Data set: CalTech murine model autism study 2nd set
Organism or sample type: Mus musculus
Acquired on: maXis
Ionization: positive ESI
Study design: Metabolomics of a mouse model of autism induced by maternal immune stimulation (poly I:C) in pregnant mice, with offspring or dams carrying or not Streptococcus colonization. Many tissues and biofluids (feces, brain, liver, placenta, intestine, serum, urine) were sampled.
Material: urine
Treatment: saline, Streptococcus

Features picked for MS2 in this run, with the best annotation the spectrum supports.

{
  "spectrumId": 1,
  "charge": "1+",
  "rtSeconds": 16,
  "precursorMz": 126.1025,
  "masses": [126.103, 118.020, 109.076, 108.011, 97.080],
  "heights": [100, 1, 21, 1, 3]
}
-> Ion C6H12N3+, likely [M+H]+ of C6H11N3; structure open. Class: Organonitrogen compounds.
Annotated peaks: 109.076 C6H9N2+ (NH3 lost); 126.103 C6H12N3+ (precursor)

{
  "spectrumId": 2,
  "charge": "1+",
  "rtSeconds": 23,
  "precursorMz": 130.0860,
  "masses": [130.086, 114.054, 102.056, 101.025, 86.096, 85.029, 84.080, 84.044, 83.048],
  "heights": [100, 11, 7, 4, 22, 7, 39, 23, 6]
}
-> Ion C6H12NO2+, likely [M+H]+ of C6H11NO2; structure open.
Candidates for C6H11NO2 [M+H]+, with the chance of each: 2-iminohexanoic acid, CCCCC(=N)C(=O)O: 0.08; 2-imino-3-methylpentanoic acid, CCC(C)C(=N)C(=O)O: 0.07; not listed: 0.85
Annotated peaks: 84.044 C4H6NO+ (C2H6O lost); 84.080 C5H10N+ (CH2O2 lost); 85.029 C4H5O2+ (C2H7N lost); 86.096 C5H12N+ (CO2 lost); 102.056 C4H8NO2+ (C2H4 lost); 114.054 C5H8NO2+ (CH4 lost); 130.086 C6H12NO2+ (precursor)

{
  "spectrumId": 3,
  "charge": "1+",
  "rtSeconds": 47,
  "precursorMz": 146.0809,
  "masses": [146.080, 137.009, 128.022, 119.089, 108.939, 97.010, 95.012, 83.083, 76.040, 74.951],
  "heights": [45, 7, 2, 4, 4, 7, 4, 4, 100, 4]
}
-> Ion C6H12NO3+, likely [M+H]+ of C6H11NO3; structure open.
Candidates for C6H11NO3 [M+H]+, with the chance of each: N-Isobutyrylglycine, CC(C)C(=O)NCC(=O)O: 0.18; not listed: 0.82
Annotated peaks: 76.040 C2H6NO2+ (C4H6O lost); 146.080 C6H12NO3+ (precursor)

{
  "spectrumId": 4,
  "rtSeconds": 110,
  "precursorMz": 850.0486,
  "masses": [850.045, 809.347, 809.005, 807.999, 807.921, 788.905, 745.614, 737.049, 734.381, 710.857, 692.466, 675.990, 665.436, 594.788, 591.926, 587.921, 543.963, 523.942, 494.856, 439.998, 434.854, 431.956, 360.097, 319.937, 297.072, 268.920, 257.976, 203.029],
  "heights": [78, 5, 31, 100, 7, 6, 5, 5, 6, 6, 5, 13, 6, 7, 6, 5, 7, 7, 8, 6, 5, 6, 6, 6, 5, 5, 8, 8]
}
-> Unknown.

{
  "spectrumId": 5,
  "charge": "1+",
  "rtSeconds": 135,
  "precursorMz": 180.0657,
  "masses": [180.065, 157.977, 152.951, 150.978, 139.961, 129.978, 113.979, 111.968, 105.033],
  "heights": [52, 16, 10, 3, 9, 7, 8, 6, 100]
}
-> Composition C9H10NO3+; not identified further. Class: Benzene and substituted derivatives.
Annotated peaks: 105.033 C7H5O+ (C2H5NO2 lost); 180.065 C9H10NO3+ (precursor)

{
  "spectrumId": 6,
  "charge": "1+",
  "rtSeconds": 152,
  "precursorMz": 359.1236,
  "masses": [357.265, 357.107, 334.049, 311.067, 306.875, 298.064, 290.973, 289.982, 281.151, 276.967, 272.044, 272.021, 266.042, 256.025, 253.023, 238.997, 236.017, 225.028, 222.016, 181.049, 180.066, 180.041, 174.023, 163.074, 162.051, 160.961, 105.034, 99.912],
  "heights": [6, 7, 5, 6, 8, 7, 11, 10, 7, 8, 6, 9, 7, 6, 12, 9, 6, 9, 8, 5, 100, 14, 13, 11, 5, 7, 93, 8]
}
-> Composition C18H19N2O6+; not identified further.
Annotated peaks: 105.034 C7H5O+; 180.041 C9H8O4+•; 180.066 C9H10NO3+; 181.049 C9H9O4+; 311.067 C16H11N2O5+ (C2H8O lost)

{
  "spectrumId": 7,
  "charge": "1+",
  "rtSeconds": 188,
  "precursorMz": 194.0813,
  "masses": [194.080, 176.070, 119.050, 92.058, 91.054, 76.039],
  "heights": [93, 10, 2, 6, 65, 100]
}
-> Composition C10H12NO3+; not identified further. Class: Carboxylic acids and derivatives. May be an in-source fragment.
Annotated peaks: 76.039 C2H6NO2+; 91.054 C7H7+; 176.070 C10H10NO2+ (H2O lost); 194.080 C10H12NO3+ (precursor)

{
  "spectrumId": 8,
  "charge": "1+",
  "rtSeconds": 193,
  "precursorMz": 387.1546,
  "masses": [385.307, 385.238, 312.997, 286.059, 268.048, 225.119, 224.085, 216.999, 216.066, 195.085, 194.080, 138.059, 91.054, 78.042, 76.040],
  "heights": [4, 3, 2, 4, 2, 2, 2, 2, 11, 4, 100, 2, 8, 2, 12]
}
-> Composition C20H23N2O6+; not identified further.
Annotated peaks: 76.040 C2H6NO2+; 91.054 C7H7+; 194.080 C10H12NO3+; 216.066 C12H10NO3+

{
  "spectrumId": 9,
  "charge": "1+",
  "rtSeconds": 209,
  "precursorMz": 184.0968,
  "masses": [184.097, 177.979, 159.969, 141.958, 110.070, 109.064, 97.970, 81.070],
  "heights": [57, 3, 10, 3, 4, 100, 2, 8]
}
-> Composition C9H14NO3+; not identified further. Class: Carboxylic acids and derivatives.
Annotated peaks: 81.070 C6H9+; 109.064 C7H9O+ (C2H5NO2 lost); 184.097 C9H14NO3+ (precursor)

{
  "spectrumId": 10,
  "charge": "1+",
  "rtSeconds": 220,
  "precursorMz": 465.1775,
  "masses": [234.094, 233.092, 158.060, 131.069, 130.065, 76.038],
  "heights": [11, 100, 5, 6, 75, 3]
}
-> Composition C24H25N4O6+; not identified further.
Annotated peaks: 130.065 C9H8N+; 158.060 C10H8NO+; 233.092 C12H13N2O3+

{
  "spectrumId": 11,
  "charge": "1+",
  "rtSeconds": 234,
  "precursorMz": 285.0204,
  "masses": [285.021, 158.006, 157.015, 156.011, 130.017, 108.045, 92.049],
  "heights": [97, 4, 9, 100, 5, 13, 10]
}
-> [M+H]+ of C10H9ClN4O2S: Sulfachloropyridazine, Nc1ccc(S(=O)(=O)Nc2ccc(Cl)nn2)cc1, or an isomer much like it.
Candidates for C10H9ClN4O2S [M+H]+, with the chance of each: Sulfachloropyridazine, Nc1ccc(S(=O)(=O)Nc2ccc(Cl)nn2)cc1: 0.46; Sulfaclozine, Nc1ccc(S(=O)(=O)Nc2cncc(Cl)n2)cc1: 0.04; not listed: 0.50
Annotated peaks: 92.049 C6H6N+; 108.045 C6H6NO+; 130.017 C4H5ClN3+; 156.011 C6H6NO2S+; 285.021 C10H10ClN4O2S+ (precursor)

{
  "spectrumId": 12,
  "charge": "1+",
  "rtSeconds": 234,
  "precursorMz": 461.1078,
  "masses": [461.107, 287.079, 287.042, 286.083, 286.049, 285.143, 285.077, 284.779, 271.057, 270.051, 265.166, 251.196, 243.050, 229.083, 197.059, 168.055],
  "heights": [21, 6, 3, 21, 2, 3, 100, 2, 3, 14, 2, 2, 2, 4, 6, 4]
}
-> Ion C22H21O11+, likely [M+H]+ of C22H20O11; structure open.
Annotated peaks: 197.059 C13H9O2+; 270.051 C15H10O5+•; 285.077 C16H13O5+; 461.107 C22H21O11+ (precursor)
